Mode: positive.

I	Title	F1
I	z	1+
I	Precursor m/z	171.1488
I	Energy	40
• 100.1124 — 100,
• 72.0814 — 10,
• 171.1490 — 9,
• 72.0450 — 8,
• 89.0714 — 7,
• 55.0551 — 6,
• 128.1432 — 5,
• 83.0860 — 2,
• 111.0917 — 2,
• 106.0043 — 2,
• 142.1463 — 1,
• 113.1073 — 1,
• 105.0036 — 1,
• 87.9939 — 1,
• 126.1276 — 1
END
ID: Ion C9H19N2O+, likely [M+H]+ of C9H18N2O; structure open. (p = 0.92). Retention time: 0.9 min.
Chance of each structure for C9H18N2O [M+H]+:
  3-amino-N-cyclohexylpropanamide, NCCC(=O)NC1CCCCC1: 4%
  1-Cyclohexyl-3-ethylurea, CCNC(=O)NC1CCCCC1: 4%
  2-amino-N-cyclohexylpropanamide, CC(N)C(=O)NC1CCCCC1: 3%
  not listed: 89%
Peak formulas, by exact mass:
  55.0551 = C4H7+
  72.0450 = C3H6NO+
  72.0814 = C4H10N+
  89.0714 = C3H9N2O+
  100.1124 = C6H14N+
  128.1432 = C8H18N+
  171.1490 = C9H19N2O+ (precursor)

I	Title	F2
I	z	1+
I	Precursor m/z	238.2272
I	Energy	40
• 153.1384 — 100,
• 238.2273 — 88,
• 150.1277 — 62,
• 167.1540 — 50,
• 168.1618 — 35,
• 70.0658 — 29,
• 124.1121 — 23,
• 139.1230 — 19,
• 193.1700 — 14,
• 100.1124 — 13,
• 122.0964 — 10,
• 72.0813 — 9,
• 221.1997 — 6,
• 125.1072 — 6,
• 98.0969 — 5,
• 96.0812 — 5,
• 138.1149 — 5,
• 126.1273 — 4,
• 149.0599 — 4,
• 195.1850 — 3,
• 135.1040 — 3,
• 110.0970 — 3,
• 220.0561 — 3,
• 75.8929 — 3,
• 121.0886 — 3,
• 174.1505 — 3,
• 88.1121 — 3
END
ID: Composition C14H28N3+; not identified further. (p = 0.95). Retention time: 1.0 min.
Peak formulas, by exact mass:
  70.0658 = C4H8N+
  72.0813 = C4H10N+
  96.0812 = C6H10N+
  98.0969 = C6H12N+
  100.1124 = C6H14N+
  122.0964 = C8H12N+
  124.1121 = C8H14N+
  125.1072 = C7H13N2+
  126.1273 = C8H16N+
  139.1230 = C8H15N2+
  150.1277 = C10H16N+
  153.1384 = C9H17N2+
  167.1540 = C10H19N2+
  193.1700 = C12H21N2+
  238.2273 = C14H28N3+ (precursor)

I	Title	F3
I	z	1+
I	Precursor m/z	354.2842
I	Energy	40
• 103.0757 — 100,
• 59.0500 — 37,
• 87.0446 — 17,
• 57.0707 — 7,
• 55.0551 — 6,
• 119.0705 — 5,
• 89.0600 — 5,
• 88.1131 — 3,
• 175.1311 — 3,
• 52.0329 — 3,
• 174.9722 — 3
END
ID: Ion C17H40NO6+, likely [M+NH4]+ of C17H36O6; structure open. Class: Organooxygen compounds. (p = 0.95). Retention time: 1.0 min.
Chance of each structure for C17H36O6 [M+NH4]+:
  CCCCOCCOCCOCOCCOCCOCCCC: 29%
  not listed: 71%
Peak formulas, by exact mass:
  55.0551 = C4H7+
  57.0707 = C4H9+
  59.0500 = C3H7O+
  87.0446 = C4H7O2+
  89.0600 = C4H9O2+
  103.0757 = C5H11O2+
  119.0705 = C5H11O3+

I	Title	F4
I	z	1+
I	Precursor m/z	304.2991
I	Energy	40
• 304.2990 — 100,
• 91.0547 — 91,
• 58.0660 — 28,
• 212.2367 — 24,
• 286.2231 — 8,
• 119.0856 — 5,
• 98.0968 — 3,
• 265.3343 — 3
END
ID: Composition C21H38N+; not identified further. (p = 1.00). Retention time: 1.1 min.
Peak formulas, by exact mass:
  58.0660 = C3H8N+
  91.0547 = C7H7+
  119.0856 = C9H11+
  212.2367 = C14H30N+
  304.2990 = C21H38N+ (precursor)

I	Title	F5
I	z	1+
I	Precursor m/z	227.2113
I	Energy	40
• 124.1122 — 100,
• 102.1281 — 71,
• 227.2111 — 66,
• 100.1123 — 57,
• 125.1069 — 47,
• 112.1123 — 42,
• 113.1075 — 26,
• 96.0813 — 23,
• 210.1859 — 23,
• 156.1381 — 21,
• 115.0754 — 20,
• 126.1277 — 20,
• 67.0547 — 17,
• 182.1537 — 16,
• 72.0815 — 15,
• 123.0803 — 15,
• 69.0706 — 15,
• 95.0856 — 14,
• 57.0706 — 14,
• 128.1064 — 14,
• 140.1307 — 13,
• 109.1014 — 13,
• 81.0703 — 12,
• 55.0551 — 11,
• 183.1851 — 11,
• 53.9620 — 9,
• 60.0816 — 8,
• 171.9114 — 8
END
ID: Composition C13H27N2O+; not identified further. (p = 0.95). Retention time: 1.1 min.
Peak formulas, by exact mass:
  55.0551 = C4H7+
  57.0706 = C4H9+
  60.0816 = C3H10N+
  67.0547 = C5H7+
  69.0706 = C5H9+
  72.0815 = C4H10N+
  81.0703 = C6H9+
  95.0856 = C7H11+
  96.0813 = C6H10N+
  100.1123 = C6H14N+
  102.1281 = C6H16N+
  109.1014 = C8H13+
  112.1123 = C7H14N+
  113.1075 = C6H13N2+
  123.0803 = C8H11O+
  124.1122 = C8H14N+
  125.1069 = C7H13N2+
  126.1277 = C8H16N+
  128.1064 = C7H14NO+
  156.1381 = C9H18NO+
  182.1537 = C11H20NO+
  183.1851 = C11H23N2+
  210.1859 = C13H24NO+
  227.2111 = C13H27N2O+ (precursor)

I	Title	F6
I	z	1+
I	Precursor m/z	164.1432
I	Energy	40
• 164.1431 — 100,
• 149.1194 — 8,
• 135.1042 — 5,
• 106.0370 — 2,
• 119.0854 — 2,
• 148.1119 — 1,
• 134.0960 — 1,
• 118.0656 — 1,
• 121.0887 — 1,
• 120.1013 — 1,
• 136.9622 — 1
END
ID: Ion C11H18N+, likely [M+H]+ of C11H17N; structure open. (p = 0.92). Retention time: 1.1 min.
Peak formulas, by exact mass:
  119.0854 = C9H11+
  121.0887 = C8H11N+•
  134.0960 = C9H12N+
  135.1042 = C9H13N+•
  148.1119 = C10H14N+
  149.1194 = C10H15N+•
  164.1431 = C11H18N+ (precursor)

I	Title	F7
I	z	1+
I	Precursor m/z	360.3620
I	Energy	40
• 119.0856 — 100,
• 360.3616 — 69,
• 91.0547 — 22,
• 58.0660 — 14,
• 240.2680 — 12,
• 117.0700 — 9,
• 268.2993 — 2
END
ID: Ion C25H46N+, likely [M]+ of C25H46N; structure open. Class: Benzene and substituted derivatives. (p = 0.97). Retention time: 1.2 min.
Chance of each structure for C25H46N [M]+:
  (4-ethylphenyl)methyl-dimethyl-tetradecylazanium, CCCCCCCCCCCCCC[N+](C)(C)Cc1ccc(CC)cc1: 49%
  Cetalkonium, CCCCCCCCCCCCCCCC[N+](C)(C)Cc1ccccc1: 13%
  not listed: 38%
Peak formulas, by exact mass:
  58.0660 = C3H8N+
  91.0547 = C7H7+
  117.0700 = C9H9+
  119.0856 = C9H11+
  240.2680 = C16H34N+
  360.3616 = C25H46N+ (precursor)

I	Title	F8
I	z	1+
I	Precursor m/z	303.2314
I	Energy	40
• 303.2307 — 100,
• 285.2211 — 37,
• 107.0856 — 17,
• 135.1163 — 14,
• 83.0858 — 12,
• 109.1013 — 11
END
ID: Composition C20H31O2+; not identified further. (p = 0.98). Retention time: 1.2 min.
Peak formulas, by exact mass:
  83.0858 = C6H11+
  107.0856 = C8H11+
  109.1013 = C8H13+
  135.1163 = C10H15+
  285.2211 = C20H29O+
  303.2307 = C20H31O2+ (precursor)

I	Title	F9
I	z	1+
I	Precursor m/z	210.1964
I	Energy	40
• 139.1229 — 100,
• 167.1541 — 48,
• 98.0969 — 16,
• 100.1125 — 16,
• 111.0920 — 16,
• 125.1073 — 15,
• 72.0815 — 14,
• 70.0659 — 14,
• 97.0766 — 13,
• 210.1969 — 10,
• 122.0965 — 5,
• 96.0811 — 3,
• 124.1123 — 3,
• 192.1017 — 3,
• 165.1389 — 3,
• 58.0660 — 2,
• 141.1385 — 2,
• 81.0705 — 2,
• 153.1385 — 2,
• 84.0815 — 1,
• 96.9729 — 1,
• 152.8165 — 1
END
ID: Composition C12H24N3+; not identified further. (p = 0.98). Retention time: 1.2 min.
Peak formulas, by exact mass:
  70.0659 = C4H8N+
  72.0815 = C4H10N+
  97.0766 = C5H9N2+
  98.0969 = C6H12N+
  100.1125 = C6H14N+
  111.0920 = C6H11N2+
  122.0965 = C8H12N+
  125.1073 = C7H13N2+
  139.1229 = C8H15N2+
  167.1541 = C10H19N2+
  210.1969 = C12H24N3+ (precursor)

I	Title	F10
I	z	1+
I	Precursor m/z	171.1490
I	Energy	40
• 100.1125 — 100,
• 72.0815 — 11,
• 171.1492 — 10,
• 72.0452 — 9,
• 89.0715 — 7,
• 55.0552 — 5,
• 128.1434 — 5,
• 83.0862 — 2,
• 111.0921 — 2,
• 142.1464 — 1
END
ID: Ion C9H19N2O+, likely [M+H]+ of C9H18N2O; structure open. (p = 0.92). Retention time: 1.2 min.
Chance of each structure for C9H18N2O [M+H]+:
  3-amino-N-cyclohexylpropanamide, NCCC(=O)NC1CCCCC1: 4%
  1-Cyclohexyl-3-ethylurea, CCNC(=O)NC1CCCCC1: 4%
  2-amino-N-cyclohexylpropanamide, CC(N)C(=O)NC1CCCCC1: 3%
  not listed: 89%
Peak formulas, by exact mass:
  55.0552 = C4H7+
  72.0452 = C3H6NO+
  72.0815 = C4H10N+
  89.0715 = C3H9N2O+
  100.1125 = C6H14N+
  128.1434 = C8H18N+
  171.1492 = C9H19N2O+ (precursor)

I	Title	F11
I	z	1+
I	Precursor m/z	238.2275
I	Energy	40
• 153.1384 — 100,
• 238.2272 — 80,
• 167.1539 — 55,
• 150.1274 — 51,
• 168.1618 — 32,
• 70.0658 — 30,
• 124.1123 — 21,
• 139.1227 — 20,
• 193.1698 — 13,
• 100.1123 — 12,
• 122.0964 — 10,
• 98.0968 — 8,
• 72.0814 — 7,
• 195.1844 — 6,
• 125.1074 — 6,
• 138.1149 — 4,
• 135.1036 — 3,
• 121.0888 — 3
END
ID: Composition C14H28N3+; not identified further. (p = 0.95). Retention time: 1.2 min.
Peak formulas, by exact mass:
  70.0658 = C4H8N+
  72.0814 = C4H10N+
  98.0968 = C6H12N+
  100.1123 = C6H14N+
  122.0964 = C8H12N+
  124.1123 = C8H14N+
  125.1074 = C7H13N2+
  139.1227 = C8H15N2+
  150.1274 = C10H16N+
  153.1384 = C9H17N2+
  167.1539 = C10H19N2+
  193.1698 = C12H21N2+
  238.2272 = C14H28N3+ (precursor)

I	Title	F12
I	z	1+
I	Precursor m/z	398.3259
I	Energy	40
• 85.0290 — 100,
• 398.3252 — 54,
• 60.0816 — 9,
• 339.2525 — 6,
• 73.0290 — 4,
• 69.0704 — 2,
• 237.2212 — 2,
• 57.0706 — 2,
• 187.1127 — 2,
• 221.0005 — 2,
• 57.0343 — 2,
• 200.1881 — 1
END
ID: CAR 16:1, C23H43NO4, [M+H]+; acylcarnitine by its class-specific fragments. Retention time: 1.3 min.
Peak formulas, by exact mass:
  60.0816 = C3H10N+
  85.0290 = C4H5O2+
  339.2525 = C20H35O4+
  398.3252 = C23H44NO4+ (precursor)

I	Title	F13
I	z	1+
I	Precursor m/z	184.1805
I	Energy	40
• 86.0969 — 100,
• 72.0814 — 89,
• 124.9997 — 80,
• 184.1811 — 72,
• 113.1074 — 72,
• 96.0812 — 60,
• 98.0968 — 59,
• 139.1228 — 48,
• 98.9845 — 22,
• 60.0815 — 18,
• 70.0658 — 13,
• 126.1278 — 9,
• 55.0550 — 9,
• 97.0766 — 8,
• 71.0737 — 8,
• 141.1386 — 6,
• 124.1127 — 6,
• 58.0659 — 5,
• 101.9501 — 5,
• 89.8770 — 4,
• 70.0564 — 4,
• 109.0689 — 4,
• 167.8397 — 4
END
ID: Composition C10H22N3+; not identified further. (p = 0.98). Retention time: 1.3 min.
Peak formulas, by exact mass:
  55.0550 = C4H7+
  58.0659 = C3H8N+
  60.0815 = C3H10N+
  70.0658 = C4H8N+
  72.0814 = C4H10N+
  86.0969 = C5H12N+
  96.0812 = C6H10N+
  97.0766 = C5H9N2+
  98.0968 = C6H12N+
  113.1074 = C6H13N2+
  124.1127 = C8H14N+
  126.1278 = C8H16N+
  139.1228 = C8H15N2+
  141.1386 = C8H17N2+
  184.1811 = C10H22N3+ (precursor)

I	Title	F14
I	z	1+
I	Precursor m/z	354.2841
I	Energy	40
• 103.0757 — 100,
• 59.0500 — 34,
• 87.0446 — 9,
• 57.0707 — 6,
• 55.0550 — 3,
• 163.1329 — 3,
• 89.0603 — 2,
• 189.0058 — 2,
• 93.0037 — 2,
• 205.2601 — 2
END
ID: Ion C17H40NO6+, likely [M+NH4]+ of C17H36O6; structure open. Class: Organooxygen compounds. (p = 0.95). Retention time: 1.3 min.
Chance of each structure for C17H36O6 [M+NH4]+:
  CCCCOCCOCCOCOCCOCCOCCCC: 29%
  not listed: 71%
Peak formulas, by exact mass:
  57.0707 = C4H9+
  59.0500 = C3H7O+
  87.0446 = C4H7O2+
  103.0757 = C5H11O2+

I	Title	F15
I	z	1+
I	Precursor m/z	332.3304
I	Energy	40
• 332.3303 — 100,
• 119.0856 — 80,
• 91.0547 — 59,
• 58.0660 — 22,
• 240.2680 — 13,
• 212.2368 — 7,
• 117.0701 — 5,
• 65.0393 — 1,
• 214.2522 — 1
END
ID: Tentative composition C23H42N+. (p = 0.79). Retention time: 1.4 min.
Chance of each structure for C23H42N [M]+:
  dodecyl-[(4-ethylphenyl)methyl]-dimethylazanium, CCCCCCCCCCCC[N+](C)(C)Cc1ccc(CC)cc1: 27%
  Benzyl-dimethyl-tetradecylammonium, CCCCCCCCCCCCCC[N+](C)(C)Cc1ccccc1: 8%
  dodecyl-dimethyl-(1-phenylpropan-2-yl)azanium, CCCCCCCCCCCC[N+](C)(C)C(C)Cc1ccccc1: 6%
  not listed: 59%
Peak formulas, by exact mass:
  58.0660 = C3H8N+
  91.0547 = C7H7+
  117.0701 = C9H9+
  119.0856 = C9H11+
  212.2368 = C14H30N+
  240.2680 = C16H34N+
  332.3303 = C23H42N+ (precursor)

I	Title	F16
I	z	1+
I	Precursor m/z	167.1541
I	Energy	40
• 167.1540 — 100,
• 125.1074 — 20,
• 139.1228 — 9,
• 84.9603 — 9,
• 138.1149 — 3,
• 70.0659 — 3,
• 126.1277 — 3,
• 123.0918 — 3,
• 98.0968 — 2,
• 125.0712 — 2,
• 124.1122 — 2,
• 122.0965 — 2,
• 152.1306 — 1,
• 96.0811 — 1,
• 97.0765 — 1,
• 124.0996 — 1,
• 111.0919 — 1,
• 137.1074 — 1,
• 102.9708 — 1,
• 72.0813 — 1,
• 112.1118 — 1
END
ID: Composition C10H19N2+; not identified further. (p = 0.99). Retention time: 1.4 min.
Peak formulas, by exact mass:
  70.0659 = C4H8N+
  96.0811 = C6H10N+
  97.0765 = C5H9N2+
  98.0968 = C6H12N+
  111.0919 = C6H11N2+
  122.0965 = C8H12N+
  123.0918 = C7H11N2+
  124.1122 = C8H14N+
  125.1074 = C7H13N2+
  126.1277 = C8H16N+
  137.1074 = C8H13N2+
  139.1228 = C8H15N2+
  167.1540 = C10H19N2+ (precursor)

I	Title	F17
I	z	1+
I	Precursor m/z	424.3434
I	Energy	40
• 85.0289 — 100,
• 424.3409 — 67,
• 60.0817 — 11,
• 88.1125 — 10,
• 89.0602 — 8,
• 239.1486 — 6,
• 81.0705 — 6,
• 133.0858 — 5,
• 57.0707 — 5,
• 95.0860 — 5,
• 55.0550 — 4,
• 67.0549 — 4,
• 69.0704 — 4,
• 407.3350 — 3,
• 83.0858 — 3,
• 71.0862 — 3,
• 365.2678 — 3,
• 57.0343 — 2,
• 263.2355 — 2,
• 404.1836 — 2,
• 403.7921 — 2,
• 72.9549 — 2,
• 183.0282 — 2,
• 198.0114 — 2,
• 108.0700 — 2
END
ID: CAR 18:2, C25H45NO4, [M+H]+; acylcarnitine by its class-specific fragments. Retention time: 1.4 min.
Peak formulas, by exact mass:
  57.0707 = C4H9+
  60.0817 = C3H10N+
  81.0705 = C6H9+
  85.0289 = C4H5O2+
  88.1125 = C5H14N+
  95.0860 = C7H11+
  424.3409 = C25H46NO4+ (precursor)

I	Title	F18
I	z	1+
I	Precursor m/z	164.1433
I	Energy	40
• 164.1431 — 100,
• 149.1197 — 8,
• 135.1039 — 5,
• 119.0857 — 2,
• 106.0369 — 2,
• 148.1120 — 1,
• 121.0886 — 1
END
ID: Ion C11H18N+, likely [M+H]+ of C11H17N; structure open. (p = 0.93). Retention time: 1.4 min.
Peak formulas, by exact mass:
  119.0857 = C9H11+
  121.0886 = C8H11N+•
  135.1039 = C9H13N+•
  148.1120 = C10H14N+
  149.1197 = C10H15N+•
  164.1431 = C11H18N+ (precursor)

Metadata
Source: Mus musculus
MS platform: Thermo Q Exactive Plus Orbitrap
Study design: Cardiac lipidome changes were profiled in mice after transverse aortic constriction (TAC) or sham surgery at 3 days, 2 weeks and 8 weeks. Hepatocyte-specific and cardiomyocyte-specific Fgf21 knockout mice at 8 weeks post-TAC were compared with floxed controls to separate endocrine from autocrine FGF21 effects.
Material: heart
Genotype: Fgf21 floxed control (wild type)
Treatment: transverse aortic constriction
Time: 3 days post-surgery
Method: positive ion mode, reversed phase C18
Data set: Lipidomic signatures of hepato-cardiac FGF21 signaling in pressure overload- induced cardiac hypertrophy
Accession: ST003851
